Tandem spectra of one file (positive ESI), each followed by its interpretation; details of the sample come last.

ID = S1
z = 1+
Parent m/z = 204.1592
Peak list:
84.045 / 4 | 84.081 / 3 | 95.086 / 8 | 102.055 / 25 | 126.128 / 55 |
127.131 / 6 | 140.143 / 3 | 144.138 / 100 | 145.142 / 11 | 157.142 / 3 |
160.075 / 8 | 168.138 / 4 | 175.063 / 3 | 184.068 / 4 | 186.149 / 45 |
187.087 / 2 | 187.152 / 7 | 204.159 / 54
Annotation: Likely formula C10H21NO3 ([M+H]+, ion C10H22NO3+). Likely class: Carboxylic acids and derivatives. Elutes at 98 s.
Assigned peaks: m/z 204.159 C10H22NO3+ precursor; m/z 186.149 C10H20NO2+ loss of H2O; m/z 168.138 C10H18NO+ loss of 2 H2O; m/z 144.138 C8H18NO+ loss of C2H4O2; m/z 126.128 C8H16N+ loss of C2H6O3; m/z 102.055 C4H8NO2+; m/z 95.086 C7H11+

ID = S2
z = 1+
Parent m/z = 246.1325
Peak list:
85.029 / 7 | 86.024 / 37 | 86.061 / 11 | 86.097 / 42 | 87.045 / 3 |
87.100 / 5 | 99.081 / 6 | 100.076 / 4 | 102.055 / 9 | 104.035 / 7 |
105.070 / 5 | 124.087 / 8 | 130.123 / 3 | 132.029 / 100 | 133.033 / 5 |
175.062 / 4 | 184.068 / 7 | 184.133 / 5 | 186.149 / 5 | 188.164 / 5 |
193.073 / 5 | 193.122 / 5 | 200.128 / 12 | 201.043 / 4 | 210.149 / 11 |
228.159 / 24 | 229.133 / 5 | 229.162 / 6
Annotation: Likely formula C11H19NO5 ([M+H]+, ion C11H20NO5+). Likely class: Carboxylic acids and derivatives. Elutes at 98 s.
Structure candidates for C11H19NO5 [M+H]+, most likely first: CCCCCC(=O)CC(NCC(=O)O)C(=O)O (in silico): 0.20; not listed: 0.80
Assigned peaks: m/z 200.128 C10H18NO3+ loss of CH2O2; m/z 184.133 C10H18NO2+ loss of CH2O3; m/z 132.029 C4H6NO4+; m/z 105.070 C8H9+; m/z 104.035 C3H6NO3+; m/z 102.055 C4H8NO2+; m/z 99.081 C6H11O+; m/z 86.097 C5H12N+; m/z 86.061 C4H8NO+; m/z 86.024 C3H4NO2+; m/z 85.029 C4H5O2+

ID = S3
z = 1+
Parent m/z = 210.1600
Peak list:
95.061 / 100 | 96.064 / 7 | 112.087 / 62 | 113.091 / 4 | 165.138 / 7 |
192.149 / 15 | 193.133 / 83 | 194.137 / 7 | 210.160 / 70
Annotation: Likely formula C11H19N3O ([M+H]+, ion C11H20N3O+). Likely class: Fatty Acyls. Elutes at 98 s.
Assigned peaks: m/z 210.160 C11H20N3O+ precursor; m/z 193.133 C11H17N2O+ loss of NH3; m/z 192.149 C11H18N3+ loss of H2O; m/z 165.138 C10H17N2+ loss of CH3NO; m/z 112.087 C5H10N3+ loss of C6H10O; m/z 95.061 C5H7N2+

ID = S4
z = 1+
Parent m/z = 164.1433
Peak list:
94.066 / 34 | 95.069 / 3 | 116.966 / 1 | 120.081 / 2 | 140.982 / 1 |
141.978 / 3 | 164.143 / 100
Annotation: Likely formula C11H17N ([M+H]+, ion C11H18N+). Elutes at 97 s.
Assigned peaks: m/z 164.143 C11H18N+ precursor; m/z 120.081 C8H10N+ loss of C3H8; m/z 94.066 C6H8N+ loss of C5H10

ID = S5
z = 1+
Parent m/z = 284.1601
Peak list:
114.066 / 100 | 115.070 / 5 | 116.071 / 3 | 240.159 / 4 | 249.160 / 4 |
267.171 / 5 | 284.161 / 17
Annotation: Formula C13H21N3O4 ([M+H]+), rings plus double bonds: 5. No structure assigned. Elutes at 95 s.
Assigned peaks: m/z 284.161 C13H22N3O4+ precursor; m/z 114.066 C4H8N3O+

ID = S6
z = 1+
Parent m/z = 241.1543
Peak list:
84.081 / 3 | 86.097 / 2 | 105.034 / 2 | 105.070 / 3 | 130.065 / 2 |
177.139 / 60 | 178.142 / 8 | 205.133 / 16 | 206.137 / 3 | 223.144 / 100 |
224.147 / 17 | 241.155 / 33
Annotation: Ion formula C12H21N2O3+; adduct and structure open. Elutes at 97 s.
Assigned peaks: m/z 241.155 C12H21N2O3+ precursor; m/z 223.144 C12H19N2O2+ loss of H2O; m/z 205.133 C12H17N2O+ loss of 2 H2O; m/z 177.139 C11H17N2+ loss of CH2O2 + H2O

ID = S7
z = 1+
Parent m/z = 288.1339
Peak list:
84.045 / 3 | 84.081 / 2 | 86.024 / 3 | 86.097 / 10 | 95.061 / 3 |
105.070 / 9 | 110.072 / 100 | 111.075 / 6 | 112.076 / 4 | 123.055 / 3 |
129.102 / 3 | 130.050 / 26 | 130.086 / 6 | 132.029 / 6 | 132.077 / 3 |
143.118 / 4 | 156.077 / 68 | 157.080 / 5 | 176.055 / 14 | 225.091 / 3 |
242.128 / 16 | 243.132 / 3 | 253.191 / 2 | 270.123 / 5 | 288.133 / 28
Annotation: Ion formula C15H18N3O3+; adduct and structure open. Likely class: Carboxylic acids and derivatives. Elutes at 95 s.
Assigned peaks: m/z 288.133 C15H18N3O3+ precursor; m/z 270.123 C15H16N3O2+ loss of H2O; m/z 242.128 C14H16N3O+ loss of CH2O2; m/z 156.077 C6H10N3O2+; m/z 130.086 C6H12NO2+; m/z 130.050 C5H8NO3+; m/z 110.072 C5H8N3+; m/z 105.070 C8H9+; m/z 86.097 C5H12N+

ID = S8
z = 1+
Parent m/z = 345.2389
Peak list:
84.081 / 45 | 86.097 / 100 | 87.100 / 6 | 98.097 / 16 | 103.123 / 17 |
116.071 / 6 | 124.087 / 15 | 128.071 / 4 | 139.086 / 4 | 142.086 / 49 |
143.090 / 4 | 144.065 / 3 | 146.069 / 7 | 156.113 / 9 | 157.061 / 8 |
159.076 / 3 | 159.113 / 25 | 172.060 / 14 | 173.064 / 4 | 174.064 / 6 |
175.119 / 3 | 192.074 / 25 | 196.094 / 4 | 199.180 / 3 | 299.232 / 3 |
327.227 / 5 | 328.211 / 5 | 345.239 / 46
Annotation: Formula only (level 4): C17H32N2O5, [M+H]+. Elutes at 98 s.
Assigned peaks: m/z 345.239 C17H33N2O5+ precursor; m/z 328.211 C17H30NO5+ loss of NH3; m/z 327.227 C17H31N2O4+ loss of H2O; m/z 172.060 C7H10NO4+; m/z 159.113 C7H15N2O2+; m/z 157.061 C6H9N2O3+; m/z 142.086 C7H12NO2+; m/z 116.071 C5H10NO2+; m/z 103.123 C5H15N2+; m/z 98.097 C6H12N+; m/z 86.097 C5H12N+; m/z 84.081 C5H10N+

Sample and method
Source given for the study: Homo sapiens
Acquired on: Q Exactive
Study design: Soil collected beneath the left hip of two human corpses in a forensic decomposition study was sampled at multiple time points after placement. The design follows soil metabolite changes over days of decomposition, including before and after rupture.
Preparation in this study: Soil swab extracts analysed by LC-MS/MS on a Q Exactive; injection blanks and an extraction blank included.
Treatment: corpse decomposition
Material: soil beneath corpse left hip
Health: post rupture
Setting: pine forest
Time: 14 days since placement
Title: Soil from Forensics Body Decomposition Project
Keywords: Corpse, Swab, Decomposition
Accession: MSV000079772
